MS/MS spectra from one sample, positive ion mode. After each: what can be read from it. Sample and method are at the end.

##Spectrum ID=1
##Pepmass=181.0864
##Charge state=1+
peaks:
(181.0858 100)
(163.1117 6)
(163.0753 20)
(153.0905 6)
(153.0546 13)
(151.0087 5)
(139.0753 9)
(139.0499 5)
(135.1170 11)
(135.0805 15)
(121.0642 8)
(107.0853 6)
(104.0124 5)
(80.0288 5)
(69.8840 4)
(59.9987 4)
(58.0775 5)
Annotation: The ion is C10H13O3+. Confidence 0.98. Retention 12 s.
Assigned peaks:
  181.0858 = precursor
  163.0753 = C10H11O2+ (H2O lost)
  153.0905 = C9H13O2+ (CO lost)
  153.0546 = C8H9O3+ (C2H4 lost)
  139.0753 = C8H11O2+ (C2H2O lost)
  135.0805 = C9H11O+ (CH2O2 lost)
  121.0642 = C8H9O+ (C2H4O2 lost)
  107.0853 = C8H11+ (C2H2O3 lost)

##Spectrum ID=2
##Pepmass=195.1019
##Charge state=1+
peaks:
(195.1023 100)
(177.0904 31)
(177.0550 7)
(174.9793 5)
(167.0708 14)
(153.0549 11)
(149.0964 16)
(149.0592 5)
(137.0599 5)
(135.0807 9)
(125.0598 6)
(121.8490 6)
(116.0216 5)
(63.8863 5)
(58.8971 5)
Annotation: C11H15O3+; most likely C11H14O3 as [M+H]+. No structure assigned. Confidence 0.90. Retention 14 s.
Assigned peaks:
  195.1023 = precursor
  177.0904 = C11H13O2+ (H2O lost)
  167.0708 = C9H11O3+ (C2H4 lost)
  153.0549 = C8H9O3+ (C3H6 lost)
  149.0964 = C10H13O+ (CH2O2 lost)
  149.0592 = C9H9O2+ (C2H6O lost)
  137.0599 = C8H9O2+ (C3H6O lost)
  135.0807 = C9H11O+ (C2H4O2 lost)
  125.0598 = C7H9O2+ (C4H6O lost)

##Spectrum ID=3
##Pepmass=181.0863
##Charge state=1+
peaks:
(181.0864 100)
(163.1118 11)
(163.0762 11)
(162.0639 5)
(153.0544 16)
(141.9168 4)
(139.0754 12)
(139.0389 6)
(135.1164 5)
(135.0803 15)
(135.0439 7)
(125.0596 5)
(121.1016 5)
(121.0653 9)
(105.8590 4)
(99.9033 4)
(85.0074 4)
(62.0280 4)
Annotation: The ion is C10H13O3+. Confidence 0.94. Retention 30 s.
Chance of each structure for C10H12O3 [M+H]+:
  Ethyl (R)-(-)-mandelate, CCOC(=O)C(O)c1ccccc1: 0.28
  something else: 0.72
Assigned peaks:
  181.0864 = precursor
  153.0544 = C8H9O3+ (C2H4 lost)
  139.0754 = C8H11O2+ (C2H2O lost)
  139.0389 = C7H7O3+ (C3H6 lost)
  135.0803 = C9H11O+ (CH2O2 lost)
  135.0439 = C8H7O2+ (C2H6O lost)
  125.0596 = C7H9O2+ (C3H4O lost)
  121.0653 = C8H9O+ (C2H4O2 lost)

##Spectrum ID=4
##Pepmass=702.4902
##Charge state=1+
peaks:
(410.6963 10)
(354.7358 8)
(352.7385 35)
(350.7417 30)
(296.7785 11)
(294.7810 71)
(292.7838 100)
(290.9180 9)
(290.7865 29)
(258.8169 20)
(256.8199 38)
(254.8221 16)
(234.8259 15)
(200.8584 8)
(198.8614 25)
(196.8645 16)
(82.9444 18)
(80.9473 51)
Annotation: No confident match or formula. Retention 36 s.

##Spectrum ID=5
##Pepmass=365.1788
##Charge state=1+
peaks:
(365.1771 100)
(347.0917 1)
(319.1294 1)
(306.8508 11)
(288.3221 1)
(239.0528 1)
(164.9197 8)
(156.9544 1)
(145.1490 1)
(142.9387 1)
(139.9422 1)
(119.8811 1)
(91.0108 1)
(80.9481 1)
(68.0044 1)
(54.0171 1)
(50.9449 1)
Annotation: Not annotated. Retention 44 s.

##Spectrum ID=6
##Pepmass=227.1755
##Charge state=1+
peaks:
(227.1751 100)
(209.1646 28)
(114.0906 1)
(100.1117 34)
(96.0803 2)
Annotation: The ion is C12H23N2O2+. Confidence 1.00. Retention 46 s.
Assigned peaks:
  227.1751 = precursor
  209.1646 = C12H21N2O+ (H2O lost)
  114.0906 = C6H12NO+ (C6H11NO lost)
  100.1117 = C6H14N+ (C6H9NO2 lost)
  96.0803 = C6H10N+ (C6H13NO2 lost)

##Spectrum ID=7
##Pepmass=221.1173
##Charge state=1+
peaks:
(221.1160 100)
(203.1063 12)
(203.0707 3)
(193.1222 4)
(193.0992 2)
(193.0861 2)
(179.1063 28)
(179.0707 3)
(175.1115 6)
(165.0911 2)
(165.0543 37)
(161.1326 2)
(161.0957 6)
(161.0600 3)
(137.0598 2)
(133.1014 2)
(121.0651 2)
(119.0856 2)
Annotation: The ion is C13H17O3+. Confidence 1.00. Retention 48 s.
Assigned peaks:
  221.1160 = precursor
  203.1063 = C13H15O2+ (H2O lost)
  193.1222 = C12H17O2+ (CO lost)
  193.0861 = C11H13O3+ (C2H4 lost)
  179.1063 = C11H15O2+ (C2H2O lost)
  179.0707 = C10H11O3+ (C3H6 lost)
  175.1115 = C12H15O+ (CH2O2 lost)
  165.0911 = C10H13O2+ (C3H4O lost)
  165.0543 = C9H9O3+ (C4H8 lost)
  161.0957 = C11H13O+ (C2H4O2 lost)
  161.0600 = C10H9O2+ (C3H8O lost)
  137.0598 = C8H9O2+ (C5H8O lost)
  133.1014 = C10H13+ (C3H4O3 lost)
  121.0651 = C8H9O+ (C5H8O2 lost)
  119.0856 = C9H11+ (C4H6O3 lost)

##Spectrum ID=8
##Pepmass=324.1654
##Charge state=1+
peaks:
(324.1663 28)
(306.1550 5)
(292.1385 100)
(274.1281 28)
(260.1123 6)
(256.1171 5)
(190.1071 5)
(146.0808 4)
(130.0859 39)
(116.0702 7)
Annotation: The ion is C13H26NO8+. Likely class: Organooxygen compounds. Confidence 1.00. Retention 52 s.
Assigned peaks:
  324.1663 = precursor
  292.1385 = C12H22NO7+ (CH4O lost)
  274.1281 = C12H20NO6+ (CH6O2 lost)
  260.1123 = C11H18NO6+ (C2H8O2 lost)
  256.1171 = C12H18NO5+ (CH8O3 lost)
  190.1071 = C8H16NO4+ (C5H10O4 lost)
  146.0808 = C6H12NO3+ (C7H14O5 lost)
  130.0859 = C6H12NO2+ (C7H14O6 lost)
  116.0702 = C5H10NO2+

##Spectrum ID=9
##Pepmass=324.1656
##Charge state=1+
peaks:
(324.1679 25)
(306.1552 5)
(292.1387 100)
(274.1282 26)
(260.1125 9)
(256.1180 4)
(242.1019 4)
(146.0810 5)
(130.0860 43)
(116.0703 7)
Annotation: The ion is C13H26NO8+. Likely class: Organooxygen compounds. Confidence 1.00. Retention 53 s.
Assigned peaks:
  324.1679 = precursor
  292.1387 = C12H22NO7+ (CH4O lost)
  274.1282 = C12H20NO6+ (CH6O2 lost)
  260.1125 = C11H18NO6+ (C2H8O2 lost)
  256.1180 = C12H18NO5+ (CH8O3 lost)
  242.1019 = C11H16NO5+ (C2H10O3 lost)
  146.0810 = C6H12NO3+ (C7H14O5 lost)
  130.0860 = C6H12NO2+ (C7H14O6 lost)
  116.0703 = C5H10NO2+

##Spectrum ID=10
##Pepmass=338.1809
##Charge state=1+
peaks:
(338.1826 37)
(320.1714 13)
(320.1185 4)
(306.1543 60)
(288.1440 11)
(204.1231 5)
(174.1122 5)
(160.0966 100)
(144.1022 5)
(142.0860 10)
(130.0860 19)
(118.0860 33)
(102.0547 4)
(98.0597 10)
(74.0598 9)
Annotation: The ion is C14H28NO8+. Confidence 1.00. Retention 66 s.
Assigned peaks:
  338.1826 = precursor
  306.1543 = C13H24NO7+ (CH4O lost)
  288.1440 = C13H22NO6+ (CH6O2 lost)
  204.1231 = C9H18NO4+ (C5H10O4 lost)
  174.1122 = C8H16NO3+ (C6H12O5 lost)
  160.0966 = C7H14NO3+ (C7H14O5 lost)
  144.1022 = C7H14NO2+ (C7H14O6 lost)
  142.0860 = C7H12NO2+ (C7H16O6 lost)
  130.0860 = C6H12NO2+
  118.0860 = C5H12NO2+
  102.0547 = C4H8NO2+
  98.0597 = C5H8NO+
  74.0598 = C3H8NO+

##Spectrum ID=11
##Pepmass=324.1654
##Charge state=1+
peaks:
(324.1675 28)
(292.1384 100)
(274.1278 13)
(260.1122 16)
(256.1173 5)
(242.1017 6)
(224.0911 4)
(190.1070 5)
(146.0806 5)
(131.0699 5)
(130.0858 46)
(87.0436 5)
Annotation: C13H26NO8+; most likely C13H25NO8 as [M+H]+. No structure assigned. Likely class: Organooxygen compounds. Confidence 0.97. Retention 67 s.
Assigned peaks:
  324.1675 = precursor
  292.1384 = C12H22NO7+ (CH4O lost)
  274.1278 = C12H20NO6+ (CH6O2 lost)
  260.1122 = C11H18NO6+ (C2H8O2 lost)
  256.1173 = C12H18NO5+ (CH8O3 lost)
  242.1017 = C11H16NO5+ (C2H10O3 lost)
  224.0911 = C11H14NO4+ (C2H12O4 lost)
  190.1070 = C8H16NO4+ (C5H10O4 lost)
  146.0806 = C6H12NO3+ (C7H14O5 lost)
  131.0699 = C6H11O3+ (C7H15NO5 lost)
  130.0858 = C6H12NO2+ (C7H14O6 lost)
  87.0436 = C4H7O2+

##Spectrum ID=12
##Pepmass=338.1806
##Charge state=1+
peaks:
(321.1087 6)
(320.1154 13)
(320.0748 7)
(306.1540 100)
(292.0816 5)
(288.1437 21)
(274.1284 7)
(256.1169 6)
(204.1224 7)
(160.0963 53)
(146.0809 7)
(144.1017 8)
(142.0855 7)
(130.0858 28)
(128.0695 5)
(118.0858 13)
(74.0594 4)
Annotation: The ion is C14H28NO8+. Confidence 1.00. Retention 77 s.
Assigned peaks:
  306.1540 = C13H24NO7+ (CH4O lost)
  288.1437 = C13H22NO6+ (CH6O2 lost)
  274.1284 = C12H20NO6+ (C2H8O2 lost)
  256.1169 = C12H18NO5+ (C2H10O3 lost)
  204.1224 = C9H18NO4+ (C5H10O4 lost)
  160.0963 = C7H14NO3+ (C7H14O5 lost)
  146.0809 = C6H12NO3+ (C8H16O5 lost)
  144.1017 = C7H14NO2+ (C7H14O6 lost)
  142.0855 = C7H12NO2+ (C7H16O6 lost)
  130.0858 = C6H12NO2+
  128.0695 = C6H10NO2+
  118.0858 = C5H12NO2+
  74.0594 = C3H8NO+

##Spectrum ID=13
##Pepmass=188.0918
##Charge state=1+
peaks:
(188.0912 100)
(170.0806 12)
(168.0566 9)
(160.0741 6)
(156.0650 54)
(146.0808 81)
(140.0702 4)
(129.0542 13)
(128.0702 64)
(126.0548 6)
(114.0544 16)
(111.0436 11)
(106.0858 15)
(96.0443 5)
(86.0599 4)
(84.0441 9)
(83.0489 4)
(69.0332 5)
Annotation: The ion is C8H14NO4+. Likely class: Organooxygen compounds. Confidence 1.00. Retention 81 s.
Assigned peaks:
  188.0912 = precursor
  170.0806 = C8H12NO3+ (H2O lost)
  156.0650 = C7H10NO3+ (CH4O lost)
  146.0808 = C6H12NO3+ (C2H2O lost)
  140.0702 = C7H10NO2+ (CH4O2 lost)
  129.0542 = C6H9O3+ (C2H5NO lost)
  128.0702 = C6H10NO2+ (C2H4O2 lost)
  126.0548 = C6H8NO2+ (C2H6O2 lost)
  114.0544 = C5H8NO2+ (C3H6O2 lost)
  111.0436 = C6H7O2+ (C2H7NO2 lost)
  106.0858 = C4H12NO2+ (C4H2O2 lost)
  96.0443 = C5H6NO+ (C3H8O3 lost)
  86.0599 = C4H8NO+ (C4H6O3 lost)
  84.0441 = C4H6NO+ (C4H8O3 lost)
  83.0489 = C5H7O+ (C3H7NO3 lost)
  69.0332 = C4H5O+ (C4H9NO3 lost)

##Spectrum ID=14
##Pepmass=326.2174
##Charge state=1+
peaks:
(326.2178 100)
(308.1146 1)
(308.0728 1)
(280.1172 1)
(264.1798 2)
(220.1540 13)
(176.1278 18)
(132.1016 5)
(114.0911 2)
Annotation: C14H32NO7+; most likely C14H31NO7 as [M+H]+. No structure assigned. Confidence 0.96. Retention 84 s.
Chance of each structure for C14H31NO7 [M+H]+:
  OCCOCCOCCNCCOCCOCCOCCO: 0.41
  OCCOCCOCCN(CCOCCO)CCOCCO: 0.21
  2-[bis[2-[2-(2-hydroxyethoxy)ethoxy]ethyl]amino]ethanol, OCCOCCOCCN(CCO)CCOCCOCCO: 0.12
  OCCOCCNCCOCCOCCOCCOCCO: 0.04
  OCCOCCOCCOCCN(CCO)CCOCCO: 0.04
  something else: 0.18
Assigned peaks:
  326.2178 = precursor
  264.1798 = C12H26NO5+ (C2H6O2 lost)
  220.1540 = C10H22NO4+ (C4H10O3 lost)
  176.1278 = C8H18NO3+ (C6H14O4 lost)
  132.1016 = C6H14NO2+ (C8H18O5 lost)
  114.0911 = C6H12NO+

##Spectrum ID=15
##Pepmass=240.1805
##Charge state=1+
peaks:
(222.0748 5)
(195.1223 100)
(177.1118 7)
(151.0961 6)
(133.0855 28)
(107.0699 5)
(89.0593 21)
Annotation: C10H26NO5+; most likely C10H22O5 as [M+NH4]+. No structure assigned. Likely class: Organooxygen compounds. Confidence 0.94. Retention 88 s.
Chance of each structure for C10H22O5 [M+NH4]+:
  3,6,9,12-Tetraoxatetradecan-1-ol, CCOCCOCCOCCOCCO: 0.43
  something else: 0.57
Assigned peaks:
  195.1223 = C8H19O5+ (C2H7N lost)
  177.1118 = C8H17O4+ (C2H9NO lost)
  151.0961 = C6H15O4+ (C4H11NO lost)
  107.0699 = C4H11O3+ (C6H15NO2 lost)
  89.0593 = C4H9O2+ (C6H17NO3 lost)

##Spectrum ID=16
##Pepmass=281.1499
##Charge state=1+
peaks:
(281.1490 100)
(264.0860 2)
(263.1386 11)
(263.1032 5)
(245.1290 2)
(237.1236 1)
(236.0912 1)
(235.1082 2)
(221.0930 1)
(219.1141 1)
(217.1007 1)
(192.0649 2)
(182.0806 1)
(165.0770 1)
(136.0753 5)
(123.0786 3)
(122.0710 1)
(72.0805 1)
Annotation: The ion is C14H21N2O4+. Confidence 0.95. Retention 92 s.
Assigned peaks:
  281.1490 = precursor
  263.1386 = C14H19N2O3+ (H2O lost)
  237.1236 = C12H17N2O3+ (C2H4O lost)
  236.0912 = C12H14NO4+ (C2H7N lost)
  192.0649 = C10H10NO3+ (C4H11NO lost)
  182.0806 = C9H12NO3+ (C5H9NO lost)
  136.0753 = C8H10NO+ (C6H11NO3 lost)
  72.0805 = C4H10N+

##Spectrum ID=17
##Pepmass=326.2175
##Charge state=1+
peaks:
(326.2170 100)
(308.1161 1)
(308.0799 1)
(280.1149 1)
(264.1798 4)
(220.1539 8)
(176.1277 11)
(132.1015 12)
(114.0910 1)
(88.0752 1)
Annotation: C14H32NO7+; most likely C14H31NO7 as [M+H]+. No structure assigned. Confidence 0.96. Retention 95 s.
Chance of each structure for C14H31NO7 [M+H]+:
  OCCOCCOCCNCCOCCOCCOCCO: 0.41
  OCCOCCOCCN(CCOCCO)CCOCCO: 0.21
  2-[bis[2-[2-(2-hydroxyethoxy)ethoxy]ethyl]amino]ethanol, OCCOCCOCCN(CCO)CCOCCOCCO: 0.12
  OCCOCCNCCOCCOCCOCCOCCO: 0.04
  OCCOCCOCCOCCN(CCO)CCOCCO: 0.04
  something else: 0.18
Assigned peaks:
  326.2170 = precursor
  264.1798 = C12H26NO5+ (C2H6O2 lost)
  220.1539 = C10H22NO4+ (C4H10O3 lost)
  176.1277 = C8H18NO3+ (C6H14O4 lost)
  132.1015 = C6H14NO2+ (C8H18O5 lost)
  114.0910 = C6H12NO+
  88.0752 = C4H10NO+

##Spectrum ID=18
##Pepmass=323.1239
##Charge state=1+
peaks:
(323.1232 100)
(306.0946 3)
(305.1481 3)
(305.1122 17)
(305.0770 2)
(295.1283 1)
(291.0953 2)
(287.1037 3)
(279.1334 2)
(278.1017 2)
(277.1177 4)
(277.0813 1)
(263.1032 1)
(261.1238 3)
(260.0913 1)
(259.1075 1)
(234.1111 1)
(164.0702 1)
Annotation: The ion is C15H19N2O6+. Confidence 0.99. Retention 96 s.
Assigned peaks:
  323.1232 = precursor
  305.1122 = C15H17N2O5+ (H2O lost)
  295.1283 = C14H19N2O5+ (CO lost)
  279.1334 = C14H19N2O4+ (CO2 lost)
  278.1017 = C14H16NO5+ (CH3NO lost)
  277.1177 = C14H17N2O4+ (CH2O2 lost)
  277.0813 = C13H13N2O5+ (C2H6O lost)
  260.0913 = C14H14NO4+ (CH5NO2 lost)
  259.1075 = C14H15N2O3+ (CH2O2 + H2O lost)
  234.1111 = C13H16NO3+ (C2H3NO3 lost)
  164.0702 = C9H10NO2+ (C6H9NO4 lost)

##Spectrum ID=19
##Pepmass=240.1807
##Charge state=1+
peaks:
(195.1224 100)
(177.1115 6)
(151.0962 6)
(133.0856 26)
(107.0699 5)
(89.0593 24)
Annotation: C10H26NO5+; most likely C10H22O5 as [M+NH4]+. No structure assigned. Likely class: Organooxygen compounds. Confidence 0.94. Retention 98 s.
Chance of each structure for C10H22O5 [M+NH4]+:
  3,6,9,12-Tetraoxatetradecan-1-ol, CCOCCOCCOCCOCCO: 0.43
  something else: 0.57
Assigned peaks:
  195.1224 = C8H19O5+ (C2H7N lost)
  177.1115 = C8H17O4+ (C2H9NO lost)
  151.0962 = C6H15O4+ (C4H11NO lost)
  107.0699 = C4H11O3+ (C6H15NO2 lost)
  89.0593 = C4H9O2+ (C6H17NO3 lost)

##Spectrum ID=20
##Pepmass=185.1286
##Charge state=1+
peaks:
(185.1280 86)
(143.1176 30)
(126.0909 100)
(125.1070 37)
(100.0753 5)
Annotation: The ion is C9H17N2O2+. Likely class: Pyrrolidines. Confidence 1.00. Retention 112 s.
Assigned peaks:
  185.1280 = precursor
  143.1176 = C7H15N2O+ (C2H2O lost)
  126.0909 = C7H12NO+ (C2H5NO lost)
  125.1070 = C7H13N2+ (C2H4O2 lost)
  100.0753 = C5H10NO+ (C4H7NO lost)

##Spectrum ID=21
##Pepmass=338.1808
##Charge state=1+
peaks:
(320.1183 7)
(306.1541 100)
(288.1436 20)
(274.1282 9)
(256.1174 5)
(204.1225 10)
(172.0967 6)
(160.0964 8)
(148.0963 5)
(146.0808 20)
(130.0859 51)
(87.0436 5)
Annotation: C14H28NO8+; most likely C14H27NO8 as [M+H]+. No structure assigned. Likely class: Organooxygen compounds. Confidence 0.96. Retention 113 s.
Assigned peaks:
  306.1541 = C13H24NO7+ (CH4O lost)
  288.1436 = C13H22NO6+ (CH6O2 lost)
  274.1282 = C12H20NO6+ (C2H8O2 lost)
  256.1174 = C12H18NO5+ (C2H10O3 lost)
  204.1225 = C9H18NO4+ (C5H10O4 lost)
  172.0967 = C8H14NO3+ (C6H14O5 lost)
  160.0964 = C7H14NO3+ (C7H14O5 lost)
  148.0963 = C6H14NO3+ (C8H14O5 lost)
  146.0808 = C6H12NO3+ (C8H16O5 lost)
  130.0859 = C6H12NO2+
  87.0436 = C4H7O2+

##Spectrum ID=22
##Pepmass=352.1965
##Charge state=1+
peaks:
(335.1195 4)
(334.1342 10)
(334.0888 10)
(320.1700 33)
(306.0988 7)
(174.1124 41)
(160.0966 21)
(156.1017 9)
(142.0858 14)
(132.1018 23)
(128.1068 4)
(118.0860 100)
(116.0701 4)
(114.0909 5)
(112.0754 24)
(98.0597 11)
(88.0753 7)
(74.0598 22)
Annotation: C15H30NO8+; most likely C15H29NO8 as [M+H]+. No structure assigned. Confidence 0.94. Retention 115 s.
Assigned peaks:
  320.1700 = C14H26NO7+ (CH4O lost)
  174.1124 = C8H16NO3+ (C7H14O5 lost)
  160.0966 = C7H14NO3+ (C8H16O5 lost)
  156.1017 = C8H14NO2+ (C7H16O6 lost)
  142.0858 = C7H12NO2+
  132.1018 = C6H14NO2+
  128.1068 = C7H14NO+
  118.0860 = C5H12NO2+
  116.0701 = C5H10NO2+
  114.0909 = C6H12NO+
  112.0754 = C6H10NO+
  98.0597 = C5H8NO+
  88.0753 = C4H10NO+
  74.0598 = C3H8NO+

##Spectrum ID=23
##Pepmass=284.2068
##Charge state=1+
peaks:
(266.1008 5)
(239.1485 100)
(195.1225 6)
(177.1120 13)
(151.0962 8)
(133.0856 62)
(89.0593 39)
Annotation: C12H30NO6+; most likely C12H26O6 as [M+NH4]+. No structure assigned. Likely class: Organooxygen compounds. Confidence 0.91. Retention 125 s.
Chance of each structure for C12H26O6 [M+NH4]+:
  3,6,9,12,15-Pentaoxaheptadecan-1-ol, CCOCCOCCOCCOCCOCCO: 0.51
  something else: 0.49
Assigned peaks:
  239.1485 = C10H23O6+ (C2H7N lost)
  195.1225 = C8H19O5+ (C4H11NO lost)
  151.0962 = C6H15O4+ (C6H15NO2 lost)
  133.0856 = C6H13O3+ (C6H17NO3 lost)
  89.0593 = C4H9O2+ (C8H21NO4 lost)

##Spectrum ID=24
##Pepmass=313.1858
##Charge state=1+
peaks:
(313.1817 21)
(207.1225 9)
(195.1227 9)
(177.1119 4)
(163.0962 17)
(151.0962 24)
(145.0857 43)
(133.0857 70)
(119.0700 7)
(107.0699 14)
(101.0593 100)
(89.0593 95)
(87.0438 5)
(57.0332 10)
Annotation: C13H29O8+; most likely C13H28O8 as [M+H]+. No structure assigned. Likely class: Glycerolipids. Confidence 0.98. Retention 139 s.
Chance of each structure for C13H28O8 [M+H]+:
  OCCOCCOCCOCC(O)COCCOCCO (in silico): 0.13
  OCCOCCOCCOCC(CO)OCCOCCO: 0.08
  OCCOCCOCC(COCCO)OCCOCCO: 0.04
  pentaerythritol ethoxylate (3/4 EO/OH), OCCOCC(COCCO)(COCCO)COCCO: 0.03
  something else: 0.72
Assigned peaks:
  313.1817 = precursor
  207.1225 = C9H19O5+ (C4H10O3 lost)
  195.1227 = C8H19O5+ (C5H10O3 lost)
  177.1119 = C8H17O4+ (C5H12O4 lost)
  163.0962 = C7H15O4+ (C6H14O4 lost)
  151.0962 = C6H15O4+ (C7H14O4 lost)
  145.0857 = C7H13O3+ (C6H16O5 lost)
  133.0857 = C6H13O3+ (C7H16O5 lost)
  119.0700 = C5H11O3+ (C8H18O5 lost)
  107.0699 = C4H11O3+
  101.0593 = C5H9O2+
  89.0593 = C4H9O2+
  87.0438 = C4H7O2+
  57.0332 = C3H5O+

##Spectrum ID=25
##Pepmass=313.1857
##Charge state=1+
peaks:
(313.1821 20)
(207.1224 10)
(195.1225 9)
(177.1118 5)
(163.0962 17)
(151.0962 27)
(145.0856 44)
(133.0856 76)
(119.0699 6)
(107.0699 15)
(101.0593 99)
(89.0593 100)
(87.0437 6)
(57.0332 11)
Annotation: C13H29O8+; most likely C13H28O8 as [M+H]+. No structure assigned. Likely class: Glycerolipids. Confidence 0.99. Retention 140 s.
Assigned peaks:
  313.1821 = precursor
  207.1224 = C9H19O5+ (C4H10O3 lost)
  195.1225 = C8H19O5+ (C5H10O3 lost)
  177.1118 = C8H17O4+ (C5H12O4 lost)
  163.0962 = C7H15O4+ (C6H14O4 lost)
  151.0962 = C6H15O4+ (C7H14O4 lost)
  145.0856 = C7H13O3+ (C6H16O5 lost)
  133.0856 = C6H13O3+ (C7H16O5 lost)
  119.0699 = C5H11O3+ (C8H18O5 lost)
  107.0699 = C4H11O3+
  101.0593 = C5H9O2+
  89.0593 = C4H9O2+
  87.0437 = C4H7O2+
  57.0332 = C3H5O+

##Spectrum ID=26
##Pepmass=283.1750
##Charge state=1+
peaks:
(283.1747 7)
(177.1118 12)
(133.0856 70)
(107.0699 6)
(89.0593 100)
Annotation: [M+H]+ of Hexaethylene glycol (C12H26O7); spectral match. OCCOCCOCCOCCOCCOCCO Stereochemistry is not determined. Belongs to Organooxygen compounds. Retention 156 s.
Assigned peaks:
  283.1747 = precursor
  177.1118 = C8H17O4+ (piece *CCOCCOCCOCCO)
  133.0856 = C6H13O3+ (piece *CCOCCOCCO)
  89.0593 = C4H9O2+ (piece *CCOCCO)

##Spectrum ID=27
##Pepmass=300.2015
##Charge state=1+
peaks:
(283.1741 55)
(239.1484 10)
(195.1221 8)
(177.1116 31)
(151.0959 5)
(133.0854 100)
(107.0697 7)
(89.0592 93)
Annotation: Best structure, with high confidence: Hexaethylene glycol, OCCOCCOCCOCCOCCOCCO (C12H26O7, [M+NH4]+). Likely class: Organooxygen compounds. Confidence 0.95. Retention 156 s.
Chance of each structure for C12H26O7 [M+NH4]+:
  Hexaethylene glycol, OCCOCCOCCOCCOCCOCCO: 0.95
  something else: 0.05
Assigned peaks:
  283.1741 = C12H27O7+ (NH3 lost)
  239.1484 = C10H23O6+ (piece *OCCOCCOCCOCCOCCO)
  195.1221 = C8H19O5+ (piece *OCCOCCOCCOCCO)
  151.0959 = C6H15O4+ (piece *OCCOCCOCCO)
  133.0854 = C6H13O3+ (piece *CCOCCOCCO)
  107.0697 = C4H11O3+ (piece *OCCOCCO)
  89.0592 = C4H9O2+ (piece *CCOCCO)

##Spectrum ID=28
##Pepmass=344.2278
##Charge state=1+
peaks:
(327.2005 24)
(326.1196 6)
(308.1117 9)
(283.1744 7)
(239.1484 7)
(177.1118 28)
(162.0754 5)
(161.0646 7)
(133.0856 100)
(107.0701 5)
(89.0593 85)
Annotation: Best structure, with high confidence: heptaethylene glycol, OCCOCCOCCOCCOCCOCCOCCO (C14H30O8, [M+NH4]+). Likely class: Organooxygen compounds. Confidence 0.93. Retention 157 s.
Chance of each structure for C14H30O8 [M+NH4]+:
  heptaethylene glycol, OCCOCCOCCOCCOCCOCCOCCO: 0.93
  something else: 0.07
Assigned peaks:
  327.2005 = C14H31O8+ (NH3 lost)
  283.1744 = C12H27O7+ (piece *OCCOCCOCCOCCOCCOCCO)
  239.1484 = C10H23O6+ (piece *OCCOCCOCCOCCOCCO)
  177.1118 = C8H17O4+ (piece *CCOCCOCCOCCO)
  162.0754 = C6H12NO4+ (C8H22O4 lost)
  133.0856 = C6H13O3+ (piece *CCOCCOCCO)
  107.0701 = C4H11O3+ (piece *OCCOCCO)
  89.0593 = C4H9O2+ (piece *CCOCCO)

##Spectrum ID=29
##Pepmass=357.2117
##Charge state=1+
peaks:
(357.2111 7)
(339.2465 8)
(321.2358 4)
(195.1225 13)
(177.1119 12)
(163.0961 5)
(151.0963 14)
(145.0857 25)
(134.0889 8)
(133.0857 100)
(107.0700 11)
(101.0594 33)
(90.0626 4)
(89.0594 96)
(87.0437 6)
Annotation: The ion is C15H33O9+. Likely class: Glycerolipids. Confidence 1.00. Retention 163 s.
Assigned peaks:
  357.2111 = precursor
  195.1225 = C8H19O5+ (C7H14O4 lost)
  177.1119 = C8H17O4+ (C7H16O5 lost)
  163.0961 = C7H15O4+ (C8H18O5 lost)
  151.0963 = C6H15O4+
  145.0857 = C7H13O3+
  133.0857 = C6H13O3+
  107.0700 = C4H11O3+
  101.0594 = C5H9O2+
  89.0594 = C4H9O2+
  87.0437 = C4H7O2+

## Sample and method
Source given for the study: environmental samples
Acquired on: LTQ Orbitrap Elite
Material: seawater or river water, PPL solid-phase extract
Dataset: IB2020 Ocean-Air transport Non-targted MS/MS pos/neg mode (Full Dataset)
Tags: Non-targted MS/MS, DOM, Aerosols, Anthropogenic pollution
